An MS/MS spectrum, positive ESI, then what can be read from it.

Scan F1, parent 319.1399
70.065 (12, C4H8N+), 71.049 (10, C4H7O+), 72.081 (3, C4H10N+), 84.081 (6, C5H10N+), 86.097 (5, C5H12N+), 95.061 (8, C5H7N2+), 110.071 (4, C5H8N3+), 123.044 (4, C7H7O2+ (loss of C8H12N4O2)), 136.076 (3, C8H10NO+ (loss of C7H9N3O3)), 162.055 (2, C9H8NO2+ (loss of C6H11N3O2)), 178.054 (2), 222.043 (7), 260.092 (6, C14H14NO4+ (loss of CH5N3)), 319.140 (100, C15H19N4O4+ (precursor))
Annotation: Tentative composition C15H19N4O4+. This ion alone may not settle the call. (p = 0.63). Observed at 5.1 min. Energy setting: 30.

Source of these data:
Instrument: Thermo Q Exactive Orbitrap
Study design: Mouse intestinal contents were profiled by untargeted metabolomics to see how enterotoxigenic Bacteroides fragilis and its toxin BFT change the gut metabolome.
Run type: pooled QC
Run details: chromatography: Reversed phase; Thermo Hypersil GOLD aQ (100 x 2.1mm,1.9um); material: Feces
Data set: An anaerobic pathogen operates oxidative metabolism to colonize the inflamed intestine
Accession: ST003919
